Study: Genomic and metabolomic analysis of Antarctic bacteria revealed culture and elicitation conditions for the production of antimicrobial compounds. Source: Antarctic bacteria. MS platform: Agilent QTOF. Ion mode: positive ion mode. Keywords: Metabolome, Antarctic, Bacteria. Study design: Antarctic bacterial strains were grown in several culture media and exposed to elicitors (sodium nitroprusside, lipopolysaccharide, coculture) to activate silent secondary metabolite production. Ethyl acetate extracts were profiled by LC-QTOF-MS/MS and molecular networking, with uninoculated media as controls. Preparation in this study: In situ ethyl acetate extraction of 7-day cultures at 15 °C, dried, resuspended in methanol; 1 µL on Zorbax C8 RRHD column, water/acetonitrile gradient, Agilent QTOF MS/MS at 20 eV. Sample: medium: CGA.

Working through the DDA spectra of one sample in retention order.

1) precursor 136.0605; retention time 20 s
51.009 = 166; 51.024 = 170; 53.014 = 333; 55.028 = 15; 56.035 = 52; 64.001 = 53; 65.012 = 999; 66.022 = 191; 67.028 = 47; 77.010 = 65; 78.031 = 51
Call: The ion is C5H6N5+. (p = 1.00).
Assigned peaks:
- 53.014: C2HN2+
- 65.012: C3HN2+
- 67.028: C3H3N2+

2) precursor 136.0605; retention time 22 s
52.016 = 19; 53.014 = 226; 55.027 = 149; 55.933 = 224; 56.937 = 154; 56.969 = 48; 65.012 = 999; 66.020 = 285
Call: The ion is C5H6N5+. (p = 1.00).
Assigned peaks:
- 53.014: C2HN2+
- 65.012: C3HN2+

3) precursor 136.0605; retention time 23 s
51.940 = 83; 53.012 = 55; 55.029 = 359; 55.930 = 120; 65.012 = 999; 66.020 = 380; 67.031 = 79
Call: The ion is C5H6N5+. (p = 1.00).
Assigned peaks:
- 53.012: C2HN2+
- 55.029: C2H3N2+
- 65.012: C3HN2+

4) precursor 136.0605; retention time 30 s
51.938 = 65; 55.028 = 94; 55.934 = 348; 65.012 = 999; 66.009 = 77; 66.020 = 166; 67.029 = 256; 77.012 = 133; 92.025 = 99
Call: The ion is C5H6N5+. (p = 1.00).
Assigned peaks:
- 55.028: C2H3N2+
- 65.012: C3HN2+
- 67.029: C3H3N2+
- 77.012: C4HN2+
- 92.025: C4H2N3+

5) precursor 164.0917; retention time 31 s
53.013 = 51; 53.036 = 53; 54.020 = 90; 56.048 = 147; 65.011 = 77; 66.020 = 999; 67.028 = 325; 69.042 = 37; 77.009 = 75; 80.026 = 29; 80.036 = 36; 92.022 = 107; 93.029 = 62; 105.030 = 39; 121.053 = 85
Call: Ion C7H10N5+, likely [M+H]+ of C7H9N5; structure open. (p = 0.95).
Assigned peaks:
- 53.013: C2HN2+
- 56.048: C3H6N+
- 67.028: C3H3N2+
Structure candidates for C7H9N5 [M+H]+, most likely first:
- 0.44 6-dimethylaminopurine, CN(C)c1ncnc2nc[nH]c12
- 0.05 N,N-dimethylpurin-4-amine, CN(C)C12N=CN=CC1=NC=N2
- 0.51 something else

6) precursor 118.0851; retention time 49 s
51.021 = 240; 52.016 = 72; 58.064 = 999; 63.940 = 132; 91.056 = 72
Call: The ion is C5H12NO2+. (p = 0.94).
Assigned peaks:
- 58.064: C3H8N+

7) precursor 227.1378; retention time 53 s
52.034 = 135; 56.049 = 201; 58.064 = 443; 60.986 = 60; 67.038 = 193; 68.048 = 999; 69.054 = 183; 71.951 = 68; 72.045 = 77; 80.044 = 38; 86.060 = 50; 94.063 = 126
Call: Ion C11H19N2O3+, likely [M+H]+ of C11H18N2O3; structure open. (p = 0.95).
Assigned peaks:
- 56.049: C3H6N+
- 58.064: C3H8N+
- 68.048: C4H6N+
- 72.045: C3H6NO+
- 86.060: C4H8NO+
Structure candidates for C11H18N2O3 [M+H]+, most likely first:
- 0.10 CC(C)CC1NC(=O)C2C(O)CCN2C1=O
- 0.09 cyclo(L-Leu-L-4-Hyp), CC(C)CC1NC(=O)C2CC(O)CN2C1=O
- 0.06 CCC(C)C1NC(=O)C2C(O)CCN2C1=O
- 0.04 CCC(C)C1NC(=O)C2CC(O)CN2C1=O
- 0.71 something else

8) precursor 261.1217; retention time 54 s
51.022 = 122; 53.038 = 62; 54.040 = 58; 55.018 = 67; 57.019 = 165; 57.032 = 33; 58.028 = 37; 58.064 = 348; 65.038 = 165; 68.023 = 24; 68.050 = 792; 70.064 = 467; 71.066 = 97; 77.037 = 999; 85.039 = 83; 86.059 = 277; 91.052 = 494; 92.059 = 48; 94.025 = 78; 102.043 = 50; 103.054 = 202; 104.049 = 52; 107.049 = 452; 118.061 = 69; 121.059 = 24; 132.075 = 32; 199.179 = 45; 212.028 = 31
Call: Ion C14H17N2O3+, likely [M+H]+ of C14H16N2O3; structure open. Likely class: Carboxylic acids and derivatives. (p = 0.95).
Assigned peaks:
- 51.022: C4H3+
- 53.038: C4H5+
- 55.018: C3H3O+
- 58.064: C3H8N+
- 65.038: C5H5+
- 68.050: C4H6N+
- 70.064: C4H8N+
- 77.037: C6H5+
- 85.039: C3H5N2O+
- 86.059: C4H8NO+
- 103.054: C8H7+
- 104.049: C7H6N+
- 107.049: C7H7O+
Structure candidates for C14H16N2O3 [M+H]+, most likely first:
- 0.33 cyclo(Phe-4-Hyp), O=C1C(Cc2ccccc2)N=C(O)C2CC(O)CN12
- 0.07 cyclo(-L-Phe-D-6-Hyp), O=C1C(Cc2ccccc2)N=C(O)C2(O)CCCN12
- 0.06 CC12CCC(=O)N1C(Cc1ccccc1)C(=O)N2O
- 0.05 O=C1NC(Cc2ccccc2)C(=O)N2CCC(O)C12
- 0.49 something else

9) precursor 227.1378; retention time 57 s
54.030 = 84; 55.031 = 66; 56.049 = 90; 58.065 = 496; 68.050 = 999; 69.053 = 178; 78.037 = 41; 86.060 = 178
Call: Ion C11H19N2O3+, likely [M+H]+ of C11H18N2O3; structure open. (p = 0.97).
Assigned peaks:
- 56.049: C3H6N+
- 58.065: C3H8N+
- 68.050: C4H6N+
- 86.060: C4H8NO+
Structure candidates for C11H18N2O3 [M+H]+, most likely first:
- 0.10 CC(C)CC1NC(=O)C2C(O)CCN2C1=O
- 0.09 cyclo(L-Leu-L-4-Hyp), CC(C)CC1NC(=O)C2CC(O)CN2C1=O
- 0.06 CCC(C)C1NC(=O)C2C(O)CCN2C1=O
- 0.04 CCC(C)C1NC(=O)C2CC(O)CN2C1=O
- 0.71 something else

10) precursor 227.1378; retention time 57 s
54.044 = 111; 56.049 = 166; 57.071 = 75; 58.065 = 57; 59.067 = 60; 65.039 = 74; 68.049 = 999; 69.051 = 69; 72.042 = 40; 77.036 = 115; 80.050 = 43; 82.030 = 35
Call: Ion C11H19N2O3+, likely [M+H]+ of C11H18N2O3; structure open. (p = 0.93).
Assigned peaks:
- 56.049: C3H6N+
- 57.071: C4H9+
- 58.065: C3H8N+
- 65.039: C5H5+
- 68.049: C4H6N+
- 80.050: C5H6N+
Structure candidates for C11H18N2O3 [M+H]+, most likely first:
- 0.10 CC(C)CC1NC(=O)C2C(O)CCN2C1=O
- 0.09 cyclo(L-Leu-L-4-Hyp), CC(C)CC1NC(=O)C2CC(O)CN2C1=O
- 0.06 CCC(C)C1NC(=O)C2C(O)CCN2C1=O
- 0.04 CCC(C)C1NC(=O)C2CC(O)CN2C1=O
- 0.71 something else

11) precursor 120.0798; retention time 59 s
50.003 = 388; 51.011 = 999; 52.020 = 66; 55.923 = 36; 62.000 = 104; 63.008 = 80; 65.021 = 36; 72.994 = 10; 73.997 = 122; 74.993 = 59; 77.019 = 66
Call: The ion is C8H10N+. (p = 0.99).
Assigned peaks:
- 50.003: C3N+

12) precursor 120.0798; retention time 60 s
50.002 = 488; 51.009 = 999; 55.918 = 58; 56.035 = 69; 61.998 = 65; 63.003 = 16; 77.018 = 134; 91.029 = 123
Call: The ion is C8H10N+. (p = 0.99).
Assigned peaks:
- 50.002: C3N+

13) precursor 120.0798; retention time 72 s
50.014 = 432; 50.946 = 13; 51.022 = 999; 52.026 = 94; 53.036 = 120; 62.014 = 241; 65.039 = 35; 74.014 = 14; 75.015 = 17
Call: The ion is C8H10N+. (p = 1.00).
Assigned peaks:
- 51.022: C4H3+

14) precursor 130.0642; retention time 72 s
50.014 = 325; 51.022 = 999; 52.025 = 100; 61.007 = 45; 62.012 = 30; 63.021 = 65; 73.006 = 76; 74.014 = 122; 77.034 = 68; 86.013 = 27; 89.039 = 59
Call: Neutral formula C9H7N ([M+H]+); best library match Quinoline, SMILES c1ccc2ccccc2n1. Compound class: Organoheterocyclic compounds / Quinolines and derivatives.
Assigned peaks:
- 51.022: C4H3+

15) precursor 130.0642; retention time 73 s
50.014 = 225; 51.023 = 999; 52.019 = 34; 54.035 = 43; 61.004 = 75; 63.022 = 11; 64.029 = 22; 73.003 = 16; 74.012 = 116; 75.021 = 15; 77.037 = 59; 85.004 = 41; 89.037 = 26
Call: C9H7N, [M+H]+: Quinoline or an isomer (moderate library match). c1ccc2ncccc2c1. Belongs to Organoheterocyclic compounds > Quinolines and derivatives.
Assigned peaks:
- 51.023: C4H3+
- 63.022: C5H3+
- 77.037: C6H5+

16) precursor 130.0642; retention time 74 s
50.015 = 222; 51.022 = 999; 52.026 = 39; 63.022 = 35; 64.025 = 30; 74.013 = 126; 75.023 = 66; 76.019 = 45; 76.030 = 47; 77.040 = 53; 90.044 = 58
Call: C9H7N, seen as [M+H]+. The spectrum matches Quinoline, c1ccc2ncccc2c1 (MSI level 2). Compound class: Organoheterocyclic compounds > Quinolines and derivatives.
Assigned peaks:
- 51.022: C4H3+
- 63.022: C5H3+
- 77.040: C6H5+ phenyl

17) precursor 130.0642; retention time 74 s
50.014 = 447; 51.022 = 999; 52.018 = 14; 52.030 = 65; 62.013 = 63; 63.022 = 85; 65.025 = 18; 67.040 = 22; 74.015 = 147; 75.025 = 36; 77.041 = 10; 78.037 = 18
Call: Putatively Quinoline (C9H7N, [M+H]+): c1ccc2ncccc2c1. Compound class: Organoheterocyclic compounds / Quinolines and derivatives.
Assigned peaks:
- 51.022: C4H3+
- 63.022: C5H3+

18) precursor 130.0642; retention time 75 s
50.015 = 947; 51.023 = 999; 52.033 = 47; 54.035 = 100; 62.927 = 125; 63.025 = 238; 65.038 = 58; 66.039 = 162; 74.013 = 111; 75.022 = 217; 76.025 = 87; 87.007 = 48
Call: The ion is C9H8N+. Likely class: Quinolines and derivatives. (p = 0.99).
Assigned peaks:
- 51.023: C4H3+
- 65.038: C5H5+

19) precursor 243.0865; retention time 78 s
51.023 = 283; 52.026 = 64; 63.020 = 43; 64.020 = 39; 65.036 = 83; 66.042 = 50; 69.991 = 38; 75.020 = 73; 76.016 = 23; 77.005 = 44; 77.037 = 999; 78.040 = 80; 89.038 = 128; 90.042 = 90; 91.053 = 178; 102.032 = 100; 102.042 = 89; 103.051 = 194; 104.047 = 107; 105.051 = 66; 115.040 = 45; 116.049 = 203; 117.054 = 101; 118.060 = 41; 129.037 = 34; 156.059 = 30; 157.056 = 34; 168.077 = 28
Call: Level 3: C12H10N4O2 | [M+H]+ | lumichrome or isomer | Cc1cc2nc3[nH]c(=O)[nH]c(=O)c3nc2cc1C. (Organoheterocyclic compounds / Pteridines and derivatives).
Assigned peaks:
- 51.023: C4H3+
- 77.037: C6H5+
- 89.038: C7H5+
- 91.053: C7H7+
- 116.049: C8H6N+

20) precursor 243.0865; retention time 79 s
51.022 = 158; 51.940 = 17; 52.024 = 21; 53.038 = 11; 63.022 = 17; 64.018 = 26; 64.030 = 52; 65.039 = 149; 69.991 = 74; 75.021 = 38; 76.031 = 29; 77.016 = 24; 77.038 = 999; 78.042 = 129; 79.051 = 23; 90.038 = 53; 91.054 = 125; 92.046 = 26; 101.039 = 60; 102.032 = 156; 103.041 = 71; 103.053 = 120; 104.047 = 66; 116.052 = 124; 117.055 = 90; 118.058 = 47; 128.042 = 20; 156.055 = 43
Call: [M+H]+ of C12H10N4O2. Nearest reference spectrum lumichrome, Cc1cc2nc3[nH]c(=O)[nH]c(=O)c3nc2cc1C; the fit is partial, so an isomer is as likely. (Pteridines and derivatives).
Assigned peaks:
- 51.022: C4H3+
- 63.022: C5H3+
- 65.039: C5H5+
- 77.038: C6H5+
- 91.054: C7H7+
- 101.039: C8H5+
- 102.032: C7H4N+
- 103.053: C8H7+
- 156.055: C9H6N3+

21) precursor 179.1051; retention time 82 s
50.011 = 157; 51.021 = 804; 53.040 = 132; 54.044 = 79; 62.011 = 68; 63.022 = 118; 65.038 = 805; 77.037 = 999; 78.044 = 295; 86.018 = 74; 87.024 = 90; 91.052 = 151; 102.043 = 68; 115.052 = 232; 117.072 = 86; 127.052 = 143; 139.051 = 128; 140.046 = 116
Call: The ion is C11H15O2+. (p = 0.99).
Assigned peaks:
- 51.021: C4H3+
- 53.040: C4H5+
- 63.022: C5H3+
- 65.038: C5H5+
- 77.037: C6H5+
- 91.052: C7H7+
- 115.052: C9H7+
- 127.052: C10H7+

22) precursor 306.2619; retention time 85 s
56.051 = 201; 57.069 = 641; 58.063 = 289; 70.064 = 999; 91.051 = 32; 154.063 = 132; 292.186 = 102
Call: The ion is C16H36NO4+. (p = 0.99).
Assigned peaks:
- 57.069: C4H9+
- 70.064: C4H8N+
